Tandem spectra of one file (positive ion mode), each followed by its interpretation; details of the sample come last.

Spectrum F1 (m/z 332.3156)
Other peaks (0-15%) | 85.101, 86.060, 88.076 [C4H10NO+], 104.071, 118.086 [C5H12NO2+], 122.081 [C4H12NO3+], 143.070, 285.297, 293.208, 314.304 [C19H40NO2+ (loss of H2O)], 315.308
Main peaks (15-100%) | 284.294 [C18H38NO+ (loss of CH4O2)], 332.316 [precursor]
ID: C19H42NO3+; most likely C19H41NO3 as [M+H]+. No structure assigned. Estimated probability 0.78. Observed at 6.0 min.
Candidates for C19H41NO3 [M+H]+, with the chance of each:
CCCCCCCCCCCCCCC[N+]([O-])(CCO)CCO (in silico): 20%
other: 80%

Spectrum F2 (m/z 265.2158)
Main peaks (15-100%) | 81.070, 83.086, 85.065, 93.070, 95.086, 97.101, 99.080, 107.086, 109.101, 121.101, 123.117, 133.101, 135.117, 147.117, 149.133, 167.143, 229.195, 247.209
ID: Unassigned. Observed at 6.0 min.

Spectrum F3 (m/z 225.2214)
Main peaks (15-100%) | 81.070 [C6H9+], 83.086 [C6H11+], 85.101 [C6H13+], 93.070 [C7H9+], 95.086 [C7H11+], 97.101 [C7H13+], 99.080 [C6H11O+], 107.086 [C8H11+], 109.101 [C8H13+], 111.117 [C8H15+], 121.101, 123.117, 135.117, 149.012, 149.133, 167.023, 191.179 [C14H23+ (loss of CH6O)], 209.190 [C14H25O+ (loss of CH4)]
ID: Composition C15H29O+; not identified further. Estimated probability 0.96. Observed at 6.0 min.

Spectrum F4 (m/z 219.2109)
Other peaks (0-15%) | 137.132 [C10H17+ (loss of C6H10)], 188.000
Main peaks (15-100%) | 79.054 [C6H7+], 81.070 [C6H9+], 93.070 [C7H9+], 95.086 [C7H11+], 107.086 [C8H11+], 109.101 [C8H13+], 121.101, 123.117, 135.117, 149.133, 161.096, 163.148 [C12H19+ (loss of C4H8)], 164.984, 165.055, 179.107, 219.210 [precursor]
ID: Composition C16H27+; not identified further. Estimated probability 0.99. Observed at 6.0 min.

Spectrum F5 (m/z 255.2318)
Main peaks (15-100%) | 81.070 [C6H9+], 83.086 [C6H11+], 85.101 [C6H13+], 93.070 [C7H9+], 95.085 [C7H11+], 97.065 [C6H9O+], 97.101 [C7H13+], 107.085 [C8H11+], 109.101 [C8H13+], 111.080 [C7H11O+], 121.101, 125.096 [C8H13O+], 135.117, 139.112 [C9H15O+], 149.132, 163.148, 219.211 [C16H27+ (loss of 2 H2O)], 237.221 [C16H29O+ (loss of H2O)]
ID: Composition C16H31O2+; not identified further. Estimated probability 1.00. Observed at 6.0 min.

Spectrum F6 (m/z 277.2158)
Main peaks (15-100%) | 79.054 [C6H7+], 81.070 [C6H9+], 83.086 [C6H11+], 91.054 [C7H7+], 93.070 [C7H9+], 95.085 [C7H11+], 107.085 [C8H11+], 109.101 [C8H13+], 111.080 [C7H11O+], 119.085 [C9H11+], 121.101, 133.101 [C10H13+], 135.117, 147.117 [C11H15+], 149.132, 151.112 [C10H15O+], 259.205 [C18H27O+ (loss of H2O)], 277.216 [precursor]
ID: Composition C18H29O2+; not identified further. Estimated probability 1.00. Observed at 6.0 min.

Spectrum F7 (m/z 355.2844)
Main peaks (15-100%) | 81.070 [C6H9+], 83.086 [C6H11+], 93.070 [C7H9+], 95.086 [C7H11+], 97.101 [C7H13+], 109.101 [C8H13+], 111.117 [C8H15+], 121.065 [C8H9O+], 121.101, 123.117, 135.044 [C8H7O2+], 135.117, 149.132, 227.128 [C12H19O4+], 247.242 [C18H31+], 265.252 [C18H33O+ (loss of C3H6O3)], 339.290, 355.284 [precursor]
ID: Composition C21H39O4+; not identified further. Estimated probability 0.96. Observed at 6.1 min.

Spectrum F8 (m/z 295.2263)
Main peaks (15-100%) | 81.070 [C6H9+], 83.086 [C6H11+], 93.070 [C7H9+], 95.086 [C7H11+], 97.101 [C7H13+], 99.080 [C6H11O+], 107.086 [C8H11+], 109.101 [C8H13+], 111.080 [C7H11O+], 121.101, 133.101 [C10H13+], 135.117, 139.112 [C9H15O+], 147.117 [C11H15+], 149.133, 151.112 [C10H15O+], 219.211 [C16H27+ (loss of C2H4O3)], 277.216 [C18H29O2+ (loss of H2O)]
ID: C18H31O3+; most likely C18H30O3 as [M+H]+. No structure assigned. Estimated probability 0.72. Observed at 6.1 min.

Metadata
The study covers: Homo sapiens, Propionibacterium acnes
Instrument: Q Exactive
Study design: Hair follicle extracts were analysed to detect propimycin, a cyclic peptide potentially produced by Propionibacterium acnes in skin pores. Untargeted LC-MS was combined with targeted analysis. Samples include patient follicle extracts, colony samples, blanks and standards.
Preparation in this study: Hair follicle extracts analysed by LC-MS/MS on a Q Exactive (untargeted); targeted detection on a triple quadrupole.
Material: hair follicle extract
Data set: hair follicles propimycin detection
